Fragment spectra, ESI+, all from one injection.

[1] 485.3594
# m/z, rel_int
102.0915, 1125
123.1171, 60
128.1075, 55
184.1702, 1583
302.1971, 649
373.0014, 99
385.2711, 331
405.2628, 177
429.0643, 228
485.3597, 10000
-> Likely formula C26H48N2O6 ([M+H]+, ion C26H49N2O6+). (p = 0.99). RT 3.3 min.
Structure candidates for C26H48N2O6 [M+H]+, most likely first: CC1(C)CC(OC(=O)CCC(=O)OC2CC(C)(C)N(CCO)C(C)(C)C2)CC(C)(C)N1CCO (49%); CCON1C(C)(C)CC(OC(=O)CCC(=O)OC2CC(C)(C)N(OCC)C(C)(C)C2)CC1(C)C (5%); not listed (46%)
Assigned peaks: 102.0915 C5H12NO+; 184.1702 C11H22NO+; 302.1971 C15H28NO5+; 385.2711 C20H37N2O5+; 485.3597 C26H49N2O6+ precursor

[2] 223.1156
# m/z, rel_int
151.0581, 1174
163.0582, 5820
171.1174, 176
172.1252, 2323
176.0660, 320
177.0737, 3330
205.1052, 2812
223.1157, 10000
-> The ion is C13H19OS+. (p = 1.00). RT 3.8 min.
Assigned peaks: 151.0581 C9H11S+; 163.0582 C10H11S+; 172.1252 C13H16+•; 177.0737 C11H13S+; 205.1052 C13H17S+; 223.1157 C13H19OS+ precursor

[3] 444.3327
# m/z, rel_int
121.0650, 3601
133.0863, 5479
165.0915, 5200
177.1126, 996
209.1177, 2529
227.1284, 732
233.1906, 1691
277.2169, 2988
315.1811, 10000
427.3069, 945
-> The ion is C24H46NO6+. Likely class: Benzene and substituted derivatives. (p = 1.00). RT 6.1 min.
Assigned peaks: 121.0650 C8H9O+; 165.0915 C10H13O2+; 209.1177 C12H17O3+; 227.1284 C12H19O4+; 233.1906 C16H25O+; 315.1811 C16H27O6+; 427.3069 C24H43O6+

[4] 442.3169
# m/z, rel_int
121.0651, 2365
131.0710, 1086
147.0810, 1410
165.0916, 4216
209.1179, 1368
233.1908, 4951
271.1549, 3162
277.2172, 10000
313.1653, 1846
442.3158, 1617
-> Likely formula C24H40O6 ([M+NH4]+, ion C24H44NO6+). (p = 0.97). RT 6.7 min.
Assigned peaks: 121.0651 C8H9O+; 131.0710 C6H11O3+; 147.0810 C10H11O+; 165.0916 C10H13O2+; 209.1179 C12H17O3+; 233.1908 C16H25O+; 271.1549 C14H23O5+; 277.2172 C18H29O2+; 313.1653 C16H25O6+; 442.3158 C24H44NO6+ precursor

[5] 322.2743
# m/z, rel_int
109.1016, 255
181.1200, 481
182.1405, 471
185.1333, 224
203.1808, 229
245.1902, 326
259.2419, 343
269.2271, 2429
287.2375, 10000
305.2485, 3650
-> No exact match. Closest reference: Oxandrolone, CC12COC(=O)CC1CCC1C2CCC2(C)C1CCC2(C)O ([M+NH4]+ 324.2533), shifted by -1.9793 (+CH2 -O). That gives C20H32O2 ([M+NH4]+). The link is tentative. RT 6.7 min.
Assigned peaks: 109.1016 C8H13+; 269.2271 C20H29+; 287.2375 C20H31O+; 305.2485 C20H33O2+

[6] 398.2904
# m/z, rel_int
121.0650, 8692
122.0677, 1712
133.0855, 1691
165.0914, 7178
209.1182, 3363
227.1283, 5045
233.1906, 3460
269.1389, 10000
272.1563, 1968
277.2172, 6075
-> The ion is C22H40NO5+. (p = 0.99). RT 6.9 min.
Assigned peaks: 121.0650 C8H9O+; 165.0914 C10H13O2+; 209.1182 C12H17O3+; 227.1283 C12H19O4+; 233.1906 C16H25O+; 269.1389 C14H21O5+; 277.2172 C18H29O2+

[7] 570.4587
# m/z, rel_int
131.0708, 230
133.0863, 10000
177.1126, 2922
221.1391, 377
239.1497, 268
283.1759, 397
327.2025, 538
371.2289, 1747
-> Likely formula C29H60O9 ([M+NH4]+, ion C29H64NO9+). Likely class: Organooxygen compounds. (p = 0.92). RT 7.5 min.
Structure candidates for C29H60O9 [M+NH4]+, most likely first: CCCCCCCCCCCC(C)OCCOCCOCCOCCOCCOCCOCCOCCO (27%); CCCCCCCCCCCCCOCCOCCOCCOCCOCCOCCOCCOCCO (18%); not listed (55%)
Assigned peaks: 133.0863 C6H13O3+; 177.1126 C8H17O4+; 327.2025 C14H31O8+; 371.2289 C16H35O9+

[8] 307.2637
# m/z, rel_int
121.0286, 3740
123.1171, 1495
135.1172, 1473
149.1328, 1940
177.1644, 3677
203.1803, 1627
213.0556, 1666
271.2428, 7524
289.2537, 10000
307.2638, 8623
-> Likely formula C20H34O2 ([M+H]+, ion C20H35O2+). (p = 0.94). RT 7.6 min.
Assigned peaks: 123.1171 C9H15+; 135.1172 C10H15+; 149.1328 C11H17+; 177.1644 C13H21+; 203.1803 C15H23+; 271.2428 C20H31+; 289.2537 C20H33O+; 307.2638 C20H35O2+ precursor

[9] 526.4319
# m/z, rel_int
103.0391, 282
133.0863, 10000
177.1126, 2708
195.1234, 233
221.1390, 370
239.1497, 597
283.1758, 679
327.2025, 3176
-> Likely formula C27H56O8 ([M+NH4]+, ion C27H60NO8+). Likely class: Organooxygen compounds. (p = 0.98). RT 7.6 min.
Structure candidates for C27H56O8 [M+NH4]+, most likely first: CCCCCCCCCCCCCOCCOCCOCCOCCOCCOCCOCCO (17%); CCCCCCCCCCCC(C)OCCOCCOCCOCCOCCOCCOCCO (in silico) (9%); not listed (74%)
Assigned peaks: 239.1497 C10H23O6+; 283.1758 C12H27O7+; 327.2025 C14H31O8+

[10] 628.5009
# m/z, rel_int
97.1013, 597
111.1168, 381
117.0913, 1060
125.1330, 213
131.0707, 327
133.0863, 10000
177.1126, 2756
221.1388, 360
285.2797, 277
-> Level 3: related to the [M+NH4]+ ion of Polidocanol, CCCCCCCCCCCCOCCOCCOCCOCCOCCOCCOCCOCCOCCO, with +C2H4 (+28.0313 Da). Ion C32H70NO10+, neutral C32H66O10. Likely change: C2H4 more (chain two carbons longer, or two methyls). The scaffold is a hypothesis. RT 8.4 min.
Assigned peaks: 97.1013 C7H13+; 111.1168 C8H15+; 117.0913 C6H13O2+; 125.1330 C9H17+; 131.0707 C6H11O3+; 133.0863 C6H13O3+; 177.1126 C8H17O4+; 221.1388 C10H21O5+; 285.2797 C18H37O2+

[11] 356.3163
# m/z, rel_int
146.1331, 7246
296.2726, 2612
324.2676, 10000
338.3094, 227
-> The ion is C21H42NO3+. (p = 0.95). RT 9.4 min.

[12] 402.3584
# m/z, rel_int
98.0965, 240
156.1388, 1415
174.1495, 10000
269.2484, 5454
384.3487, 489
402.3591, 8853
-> Likely formula C23H47NO4 ([M+H]+, ion C23H48NO4+). (p = 0.98). RT 10.3 min.
Assigned peaks: 156.1388 C9H18NO+; 174.1495 C9H20NO2+; 269.2484 C17H33O2+; 384.3487 C23H46NO3+; 402.3591 C23H48NO4+ precursor

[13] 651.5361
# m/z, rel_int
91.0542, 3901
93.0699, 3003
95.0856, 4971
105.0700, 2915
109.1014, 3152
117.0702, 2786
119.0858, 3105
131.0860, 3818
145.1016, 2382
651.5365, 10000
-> Likely formula C43H72O5 ([M+H-H2O]+, ion C43H71O4+). (p = 0.95). RT 16.9 min.
Assigned peaks: 91.0542 C7H7+; 93.0699 C7H9+; 95.0856 C7H11+; 105.0700 C8H9+; 109.1014 C8H13+; 117.0702 C9H9+; 119.0858 C9H11+; 131.0860 C10H11+; 145.1016 C11H13+; 651.5365 C43H71O4+ precursor

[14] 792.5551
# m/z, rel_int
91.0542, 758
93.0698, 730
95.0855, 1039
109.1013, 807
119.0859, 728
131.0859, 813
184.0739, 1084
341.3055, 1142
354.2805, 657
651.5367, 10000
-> The ion is C45H79NO8P+. Likely class: Glycerophospholipids. (p = 1.00). RT 20.5 min.
Assigned peaks: 91.0542 C7H7+; 93.0698 C7H9+; 95.0855 C7H11+; 109.1013 C8H13+; 119.0859 C9H11+; 131.0859 C10H11+; 184.0739 C5H15NO4P+; 341.3055 C21H41O3+; 354.2805 C24H36NO+; 651.5367 C43H71O4+

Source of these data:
Source: Homo sapiens
Instrument: LTQ Velos ETD
Method: lipidomics LC-MS/MS positive mode
Material: cerebrospinal fluid
Clinical group: reference population (no known metabolic disease)
Data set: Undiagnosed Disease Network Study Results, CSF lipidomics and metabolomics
